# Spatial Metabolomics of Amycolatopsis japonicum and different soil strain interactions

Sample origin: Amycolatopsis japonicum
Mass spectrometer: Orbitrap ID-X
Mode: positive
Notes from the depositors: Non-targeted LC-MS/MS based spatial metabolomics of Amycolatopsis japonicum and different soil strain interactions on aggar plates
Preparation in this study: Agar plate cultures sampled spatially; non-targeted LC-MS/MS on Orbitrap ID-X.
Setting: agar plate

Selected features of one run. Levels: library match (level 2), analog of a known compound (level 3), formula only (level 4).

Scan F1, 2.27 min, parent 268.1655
209.129 / 999 C11H17N2O2+ (C2H5NO lost)
125.071 / 760 C6H9N2O+ (C7H13NO2 lost)
70.065 / 291 C4H8N+ (C9H14N2O3 lost)
226.156 / 258 C11H20N3O2+ (C2H2O lost)
84.081 / 229 C5H10N+ (C8H12N2O3 lost)
181.134 / 119 C10H17N2O+ (C3H5NO2 lost)
268.166 / 99 C13H22N3O3+ (precursor)
112.076 / 77 C6H10NO+ (C7H12N2O2 lost)
126.091 / 73 C7H12NO+ (C6H10N2O2 lost)
136.062 / 62
85.028 / 42 C4H5O2+ (C9H17N3O lost)
154.074 / 37
138.055 / 32
129.102 / 27
Best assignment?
Ion C13H22N3O3+, likely [M+H]+ of C13H21N3O3; structure open. Class: Carboxylic acids and derivatives. (p = 0.90).
Ranked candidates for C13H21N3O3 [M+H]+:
  CC(=O)NCCCCC1NC(=O)C2CCCN2C1=O (in silico): 21%
  other: 79%

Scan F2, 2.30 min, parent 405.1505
230.102 / 999 C10H16NO5+ (C6H9NO5 lost)
100.075 / 378 C5H10NO+
154.086 / 267 C8H12NO2+
172.097 / 224 C8H14NO3+
359.144 / 128 C15H23N2O8+ (CH2O2 lost)
184.096 / 126 C9H14NO3+
212.091 / 96 C10H14NO4+ (C6H11NO6 lost)
85.028 / 78 C4H5O2+
99.068 / 77
275.123 / 75 C11H19N2O6+ (C5H6O4 lost)
148.060 / 72 C5H10NO4+
146.081 / 72 C6H12NO3+
84.044 / 70 C4H6NO+
72.080 / 66 C4H10N+
Best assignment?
Ion C16H25N2O10+, likely [M+H]+ of C16H24N2O10; structure open. Class: Carboxylic acids and derivatives. (p = 0.83)

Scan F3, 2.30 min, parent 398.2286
166.098 / 999 C8H12N3O+
398.230 / 423 C19H32N3O6+ (precursor)
380.219 / 286
184.108 / 242 C8H14N3O2+
125.071 / 185 C6H9N2O+
107.060 / 140 C6H7N2+
306.183 / 137 C18H26O4+•
124.087 / 108 C6H10N3+
110.071 / 106 C5H8N3+
85.028 / 91 C4H5O2+
70.065 / 85 C4H8N+
95.060 / 74 C5H7N2+
362.209 / 72
197.118 / 66 C11H17O3+
What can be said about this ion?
Ion C19H32N3O6+, likely [M+H]+ of C19H31N3O6; structure open. (p = 0.96)

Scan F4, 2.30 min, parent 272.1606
170.081 / 999 C8H12NO3+ (C4H10N2O lost)
84.044 / 150 C4H6NO+ (C8H16N2O3 lost)
113.071 / 143 C5H9N2O+ (C7H13NO3 lost)
57.070 / 141 C4H9+
85.028 / 138 C4H5O2+ (C8H17N3O2 lost)
272.161 / 135 C12H22N3O4+ (precursor)
226.156 / 121 C11H20N3O2+ (CH2O2 lost)
127.063 / 115
126.091 / 110 C7H12NO+ (C5H10N2O3 lost)
84.080 / 84 C5H10N+ (C7H12N2O4 lost)
110.060 / 83 C6H8NO+ (C6H14N2O3 lost)
70.065 / 82 C4H8N+
83.060 / 79 C4H7N2+ (C8H15NO4 lost)
148.075 / 77 C9H10NO+ (C3H12N2O3 lost)
What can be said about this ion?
Composition C12H22N3O4+; not identified further. (p = 0.97)

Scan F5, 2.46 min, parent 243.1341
86.096 / 999 C5H12N+ (C6H7NO4 lost)
69.070 / 174 C5H9+ (C6H10N2O4 lost)
197.128 / 173 C10H17N2O2+ (CH2O2 lost)
84.044 / 139 C4H6NO+ (C7H13NO3 lost)
83.060 / 124 C4H7N2+ (C7H12O4 lost)
151.123 / 111 C9H15N2+ (C2H4O4 lost)
243.134 / 47 C11H19N2O4+ (precursor)
129.066 / 34
84.081 / 29
130.050 / 22
95.060 / 21
102.091 / 20
56.049 / 16
72.080 / 14
What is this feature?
Composition C11H19N2O4+; not identified further. (p = 1.00)

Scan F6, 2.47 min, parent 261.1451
86.096 / 999 C5H12N+ (C6H9NO5 lost)
84.044 / 481 C4H6NO+ (C7H15NO4 lost)
132.102 / 213 C6H14NO2+ (C5H7NO3 lost)
130.050 / 126 C5H8NO3+ (C6H13NO2 lost)
69.070 / 90
198.112 / 76 C10H16NO3+ (CH5NO2 lost)
170.118 / 36 C9H16NO2+ (C2H5NO3 lost)
244.118 / 24 C11H18NO5+ (NH3 lost)
56.049 / 20 C3H6N+
102.055 / 15 C4H8NO2+ (C7H13NO3 lost)
Best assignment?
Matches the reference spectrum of gamma-Glutamylleucine. Formula C11H20N2O5, ion [M+H]+, structure CC(C)CC(NC(=O)CCC(N)C(=O)O)C(=O)O. Isomers are not excluded. (Organic acids and derivatives > Carboxylic acids and derivatives)

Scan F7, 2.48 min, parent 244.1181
130.050 / 999 C5H8NO3+ (C6H10O2 lost)
69.070 / 740 C5H9+ (C6H9NO5 lost)
198.112 / 459 C10H16NO3+ (CH2O2 lost)
86.096 / 258 C5H12N+ (C6H6O5 lost)
85.028 / 194 C4H5O2+ (C7H13NO3 lost)
73.064 / 136 C4H9O+ (C7H9NO4 lost)
142.050 / 125 C6H8NO3+ (C5H10O2 lost)
84.044 / 106 C4H6NO+ (C7H12O4 lost)
244.118 / 97 C11H18NO5+ (precursor)
115.075 / 94 C6H11O2+ (C5H7NO3 lost)
102.055 / 76 C4H8NO2+ (C7H10O3 lost)
156.065 / 58 C7H10NO3+ (C4H8O2 lost)
97.064 / 43 C6H9O+ (C5H9NO4 lost)
57.033 / 40
Which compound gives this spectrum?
Ion C11H18NO5+, likely [M+H]+ of C11H17NO5; structure open. Class: Carboxylic acids and derivatives. (p = 0.73)

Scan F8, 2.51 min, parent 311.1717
110.071 / 999 C5H8N3+
152.082 / 476 C7H10N3O+ (C7H13NO3 lost)
180.077 / 193 C8H10N3O2+ (C6H13NO2 lost)
134.071 / 19
198.087 / 19
159.092 / 14
177.102 / 11
70.065 / 10
Identity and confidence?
Ion C14H23N4O4+, likely [M+H]+ of C14H22N4O4; structure open. (p = 0.99)

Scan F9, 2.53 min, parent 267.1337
74.060 / 999 C3H8NO+ (C10H11NO3 lost)
120.081 / 581 C8H10N+ (C5H9NO4 lost)
56.049 / 197 C3H6N+
166.087 / 192 C9H12NO2+ (C4H7NO2 lost)
123.079 / 117
124.087 / 116
267.134 / 85 C13H19N2O4+ (precursor)
84.080 / 72 C5H10N+ (C8H9NO4 lost)
126.055 / 66
58.065 / 47 C3H8N+
84.044 / 46 C4H6NO+ (C9H13NO3 lost)
57.033 / 46 C3H5O+
110.060 / 44
137.107 / 44
What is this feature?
C13H18N2O4, [M+H]+: H-Thr-Phe-OH or an isomer (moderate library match). CC(O)C(N)C(=O)NC(Cc1ccccc1)C(=O)O. Compound class: Organic acids and derivatives > Carboxylic acids and derivatives.

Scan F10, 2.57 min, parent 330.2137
86.096 / 999 C5H12N+
175.119 / 854 C6H15N4O2+ (C8H13NO2 lost)
158.092 / 550 C6H12N3O2+ (C8H16N2O2 lost)
70.065 / 492 C4H8N+
128.107 / 443 C7H14NO+
116.071 / 365 C5H10NO2+
60.056 / 224
330.213 / 208 C14H28N5O4+ (precursor)
130.097 / 132 C5H12N3O+
114.102 / 128 C5H12N3+
112.087 / 125 C5H10N3+
115.087 / 121 C5H11N2O+
72.081 / 84 C4H10N+
124.076 / 80 C7H10NO+
Identity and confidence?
Ion C14H28N5O4+, likely [M+H]+ of C14H27N5O4; structure open. (p = 0.99)

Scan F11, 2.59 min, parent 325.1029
233.092 / 999 C12H13N2O3+ (C2H4O4 lost)
261.087 / 813 C13H13N2O4+ (CH2O2 + H2O lost)
195.076 / 213 C9H11N2O3+ (C5H6O4 lost)
307.093 / 116 C14H15N2O6+ (H2O lost)
187.086 / 71 C11H11N2O+ (C3H6O6 lost)
215.081 / 65 C12H11N2O2+ (C2H6O5 lost)
279.098 / 56 C13H15N2O5+ (CH2O2 lost)
149.071 / 53 C8H9N2O+ (C6H8O6 lost)
85.028 / 50 C4H5O2+
325.104 / 50 C14H17N2O7+ (precursor)
104.049 / 39
70.065 / 31
132.044 / 21
119.060 / 19
Identity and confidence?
Ion C14H17N2O7+, likely [M+H]+ of C14H16N2O7; structure open. (p = 0.97)

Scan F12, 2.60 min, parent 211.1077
165.102 / 999 C9H13N2O+ (CH2O2 lost)
193.097 / 747 C10H13N2O2+ (H2O lost)
70.065 / 551 C4H8N+ (C6H7NO3 lost)
183.077 / 266 C8H11N2O3+ (C2H4 lost)
138.079 / 142 C7H10N2O+•
139.087 / 141 C7H11N2O+ (C3H4O2 lost)
165.066 / 83 C8H9N2O2+ (C2H6O lost)
211.108 / 78 C10H15N2O3+ (precursor)
136.076 / 68 C8H10NO+ (C2H5NO2 lost)
137.107 / 68 C8H13N2+ (C2H2O3 lost)
138.091 / 62 C8H12NO+ (C2H3NO2 lost)
86.096 / 56 C5H12N+ (C5H3NO3 lost)
98.060 / 37
137.071 / 30
Identity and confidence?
Composition C10H15N2O3+; not identified further. Class: Carboxylic acids and derivatives. Possibly formed in the source. (p = 1.00)
